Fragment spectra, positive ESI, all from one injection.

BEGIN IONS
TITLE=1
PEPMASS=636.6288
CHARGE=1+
88.112 6 C5H14N+
238.253 8 C16H32N+
250.253 100 C17H32N+
251.257 7
252.269 7 C17H34N+
268.263 13 C17H34NO+
270.279 7 C17H36NO+
384.385 7
618.620 11
636.630 70 C41H82NO3+ precursor
END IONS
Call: Ion formula C41H82NO3+; adduct and structure open. Eluted at 18.7 min. Energy setting: 30.

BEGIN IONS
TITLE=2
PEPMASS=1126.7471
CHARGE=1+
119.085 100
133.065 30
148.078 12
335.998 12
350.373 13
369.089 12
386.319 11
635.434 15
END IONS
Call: Unassigned. Eluted at 18.7 min. Energy setting: 30.

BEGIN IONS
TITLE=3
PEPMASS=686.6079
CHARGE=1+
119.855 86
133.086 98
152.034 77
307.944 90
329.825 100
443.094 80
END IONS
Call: Unknown. Eluted at 18.7 min. Energy setting: 30.

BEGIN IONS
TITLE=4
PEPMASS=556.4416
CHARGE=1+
88.112 27
89.060 100 C4H9O2+
133.086 77 C6H13O3+
177.113 22 C8H17O4+
371.228 26
436.354 17 C27H48O4+•
END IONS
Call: Ion formula C28H62NO9+; adduct and structure open. Eluted at 18.7 min. Energy setting: 30.

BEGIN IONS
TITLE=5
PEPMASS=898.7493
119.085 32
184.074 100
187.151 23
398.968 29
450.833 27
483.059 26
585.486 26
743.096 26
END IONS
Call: Unassigned. Eluted at 18.7 min. Energy setting: 30.

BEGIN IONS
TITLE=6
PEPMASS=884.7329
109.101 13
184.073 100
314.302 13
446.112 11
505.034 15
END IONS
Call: No annotation. Eluted at 18.7 min. Energy setting: 30.

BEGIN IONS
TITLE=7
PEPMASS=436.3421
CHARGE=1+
57.070 9 C4H9+
59.060 4
71.085 18 C5H11+
74.096 5
88.112 4
149.023 100 C8H5O3+
167.034 24 C8H7O4+
END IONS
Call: C26H46NO4+; most likely C26H42O4 as [M+NH4]+. No structure assigned. Eluted at 18.7 min. Energy setting: 30.

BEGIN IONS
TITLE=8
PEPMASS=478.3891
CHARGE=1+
88.112 100 C5H14N+
END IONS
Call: Ion formula C29H52NO4+; adduct and structure open. Eluted at 18.7 min. Energy setting: 30.

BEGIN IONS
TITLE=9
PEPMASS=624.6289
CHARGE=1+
153.088 5
252.269 11 C17H34N+
270.281 29
354.373 16 C23H48NO+
588.605 7 C40H78NO+ (loss of 2 H2O)
606.618 100 C40H80NO2+ (loss of H2O)
607.622 10
END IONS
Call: C40H82NO3+; most likely C40H81NO3 as [M+H]+. No structure assigned. Eluted at 18.7 min. Energy setting: 30.

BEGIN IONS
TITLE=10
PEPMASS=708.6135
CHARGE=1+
95.085 13 C7H11+
121.101 10 C9H13+
265.252 16 C18H33O+
409.331 100 C25H45O4+
423.349 11
495.266 16
551.332 13
589.521 10 C41H67NO+•
603.534 28 C39H71O4+
607.393 14
END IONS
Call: Tentative composition C43H82NO6+. Eluted at 18.8 min. Energy setting: 30.

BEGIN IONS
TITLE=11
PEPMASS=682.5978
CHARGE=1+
81.070 26 C6H9+
95.085 28 C7H11+
250.252 72 C17H32N+
369.301 56 C25H39NO+•
383.316 38 C23H43O4+
395.317 53
397.330 77 C24H45O4+
409.331 44 C25H45O4+
423.347 52 C26H47O4+
577.521 100 C40H67NO+•
END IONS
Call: Ion formula C41H80NO6+; adduct and structure open. Eluted at 18.8 min. Energy setting: 30.

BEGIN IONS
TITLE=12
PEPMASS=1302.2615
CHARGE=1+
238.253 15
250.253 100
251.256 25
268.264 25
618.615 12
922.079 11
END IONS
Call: Unknown. Eluted at 18.8 min. Energy setting: 30.

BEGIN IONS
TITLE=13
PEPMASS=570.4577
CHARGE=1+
88.112 16
89.060 83 C4H9O2+
133.086 100 C6H13O3+
177.113 30
209.226 10 C15H29+
235.829 10
264.176 12
371.226 33 C16H35O9+
END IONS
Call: C29H64NO9+; most likely C29H60O9 as [M+NH4]+. No structure assigned. Eluted at 18.8 min. Energy setting: 30.
Possible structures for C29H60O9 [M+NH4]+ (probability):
CCCCCCCCCCCC(C)OCCOCCOCCOCCOCCOCCOCCOCCO, p=0.26
CCCCCCCCCCCCCOCCOCCOCCOCCOCCOCCOCCOCCO, p=0.14
CCCCCCCCCCC(CC)OCCOCCOCCOCCOCCOCCOCCOCCO (in silico), p=0.04
CCCCCCC(CCCCCC)OCCOCCOCCOCCOCCOCCOCCOCCO (in silico), p=0.03
something else, p=0.53

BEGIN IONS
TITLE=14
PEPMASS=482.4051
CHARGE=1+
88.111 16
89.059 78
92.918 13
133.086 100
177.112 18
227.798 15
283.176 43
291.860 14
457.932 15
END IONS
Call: C25H56NO7+; most likely C25H52O7 as [M+NH4]+. No structure assigned. Eluted at 18.8 min. Energy setting: 30.
Possible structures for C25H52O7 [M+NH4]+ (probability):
CCCCCCCCCCCCCOCCOCCOCCOCCOCCOCCO, p=0.28
CCCCCCCCCCCC(C)OCCOCCOCCOCCOCCOCCO (in silico), p=0.06
something else, p=0.66

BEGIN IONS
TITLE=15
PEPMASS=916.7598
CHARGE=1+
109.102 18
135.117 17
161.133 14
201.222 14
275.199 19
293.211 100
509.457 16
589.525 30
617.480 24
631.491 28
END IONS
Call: No annotation. Eluted at 18.8 min. Energy setting: 30.

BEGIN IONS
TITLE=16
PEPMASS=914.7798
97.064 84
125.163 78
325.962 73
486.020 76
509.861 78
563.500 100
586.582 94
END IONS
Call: Unknown. Eluted at 18.8 min. Energy setting: 30.

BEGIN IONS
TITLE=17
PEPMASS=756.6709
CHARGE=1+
83.049 17 C5H7O+
83.085 3
85.065 14 C5H9O+
88.112 4
95.049 9 C6H7O+
97.101 6 C7H13+
111.117 6 C8H15+
113.060 100 C6H9O2+
173.081 38 C8H13O4+
END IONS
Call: C45H90NO7+; most likely C45H86O7 as [M+NH4]+. No structure assigned. Eluted at 18.8 min. Energy setting: 30.

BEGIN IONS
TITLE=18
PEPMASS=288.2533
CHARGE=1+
66.991 11
88.076 51 C4H10NO+
106.086 100 C4H12NO2+
227.202 20
288.253 24 C16H34NO3+ precursor
END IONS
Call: [M+H]+ of C16H33NO3: Lauryl diethanolamide, CCCCCCCCCCCC(=O)N(CCO)CCO, or an isomer much like it. Eluted at 18.8 min. Energy setting: 30.
Possible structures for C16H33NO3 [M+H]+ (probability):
Lauryl diethanolamide, CCCCCCCCCCCC(=O)N(CCO)CCO, p=0.16
something else, p=0.84

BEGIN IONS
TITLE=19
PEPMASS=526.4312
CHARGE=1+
88.112 15
89.060 88
133.086 100
177.112 23
225.267 9
287.831 12
327.201 27 C14H31O8+
461.912 10
462.425 11
END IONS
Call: C27H60NO8+; most likely C27H56O8 as [M+NH4]+. No structure assigned. Class: Organooxygen compounds. Eluted at 18.8 min. Energy setting: 30.
Possible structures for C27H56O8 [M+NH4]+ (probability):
CCCCCCCCCCCCCOCCOCCOCCOCCOCCOCCOCCO, p=0.19
CCCCCCCCCCCC(C)OCCOCCOCCOCCOCCOCCOCCO (in silico), p=0.10
something else, p=0.71

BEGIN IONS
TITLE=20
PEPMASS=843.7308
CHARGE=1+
125.000 3
184.073 100 C5H15NO4P+
END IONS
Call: SM 44:1;O2, C49H99N2O6P, [M+H]+; sphingomyelin by its class-specific fragments. Sum composition; the individual chains are not resolved. Eluted at 18.8 min. Energy setting: 30.

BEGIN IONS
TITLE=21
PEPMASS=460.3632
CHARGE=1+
57.051 20
59.061 38
88.112 66
102.127 38
119.086 77 C9H11+
159.065 100 C7H11O4+
212.862 20
222.941 23
383.316 62 C23H43O4+ (loss of C2H7NO2)
END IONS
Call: Ion formula C25H50NO6+; adduct and structure open. Eluted at 18.8 min. Energy setting: 30.

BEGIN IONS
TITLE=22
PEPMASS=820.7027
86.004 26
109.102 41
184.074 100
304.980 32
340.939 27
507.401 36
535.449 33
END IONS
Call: No confident match or formula. Eluted at 18.8 min. Energy setting: 30.

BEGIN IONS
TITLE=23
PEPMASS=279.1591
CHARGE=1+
149.023 100 C8H5O3+
159.029 6
239.868 8
END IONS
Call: Ion formula C16H23O4+; adduct and structure open. Eluted at 18.8 min. Energy setting: 30.
Possible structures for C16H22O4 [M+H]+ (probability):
Dibutyl phthalate, CCCCOC(=O)c1ccccc1C(=O)OCCCC, p=0.26
Diisobutyl phthalate, CC(C)COC(=O)c1ccccc1C(=O)OCC(C)C, p=0.06
Octyl hydrogen phthalate, CCCCCCCCOC(=O)c1ccccc1C(=O)O, p=0.05
something else, p=0.63

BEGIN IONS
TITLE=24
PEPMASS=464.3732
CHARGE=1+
74.096 100 C4H12N+
88.112 35 C5H14N+
102.127 15 C6H16N+
118.014 10 C3H4NO4+
END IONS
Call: Ion formula C28H50NO4+; adduct and structure open. Eluted at 18.8 min. Energy setting: 30.

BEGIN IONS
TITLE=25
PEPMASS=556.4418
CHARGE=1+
88.112 35
89.060 100 C4H9O2+
96.085 15
111.912 17
133.085 89 C6H13O3+
177.112 33 C8H17O4+
356.760 20
371.229 32
END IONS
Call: Ion formula C28H62NO9+; adduct and structure open. Eluted at 18.8 min. Energy setting: 30.

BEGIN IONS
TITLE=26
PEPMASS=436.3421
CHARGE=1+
57.070 8 C4H9+
59.060 4
71.085 17 C5H11+
74.096 5
88.112 6
99.044 3
149.023 100 C8H5O3+
167.034 23 C8H7O4+
END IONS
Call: C26H46NO4+; most likely C26H42O4 as [M+NH4]+. No structure assigned. Class: Benzene and substituted derivatives. Eluted at 18.8 min. Energy setting: 30.

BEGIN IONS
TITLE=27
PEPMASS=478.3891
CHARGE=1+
88.112 100 C5H14N+
END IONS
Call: Ion formula C29H52NO4+; adduct and structure open. Eluted at 18.8 min. Energy setting: 30.

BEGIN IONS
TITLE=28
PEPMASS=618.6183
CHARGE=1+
88.112 3
238.253 15 C16H32N+
250.253 100 C17H32N+
251.257 3
268.264 14
END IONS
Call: Lipid Cer 41:1;O2 (C41H81NO3, [M+H-H2O]+); chains and positions are not fixed. Eluted at 18.8 min. Energy setting: 30.

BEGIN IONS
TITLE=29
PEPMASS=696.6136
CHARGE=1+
81.070 47 C6H9+
95.085 38 C7H11+
123.117 61 C9H15+
397.333 47
409.333 46
411.347 100 C25H47O4+
437.362 34 C27H49O4+
465.395 43
521.456 56 C33H61O4+
577.520 41 C40H67NO+•
END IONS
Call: Ion formula C42H82NO6+; adduct and structure open. Class: Glycerolipids. Eluted at 18.8 min. Energy setting: 30.

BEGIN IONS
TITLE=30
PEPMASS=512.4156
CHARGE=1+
88.112 26
89.059 100 C4H9O2+
102.128 19
133.085 97 C6H13O3+
177.113 37 C8H17O4+
327.203 19
END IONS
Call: Ion formula C26H58NO8+; adduct and structure open. Eluted at 18.8 min. Energy setting: 30.

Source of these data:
Organism: Caenorhabditis elegans
Instrument: Thermo Orbitrap ID-X Tribrid
Medium: NGM plates with OP50, 51 mM NaCl
Genotype: wild type
Time: day 1 adult
Material: whole worms (day 1 adults)
Method: positive mode lipidomics, C18
This injection: sample source: C.Elegans tissue
Title: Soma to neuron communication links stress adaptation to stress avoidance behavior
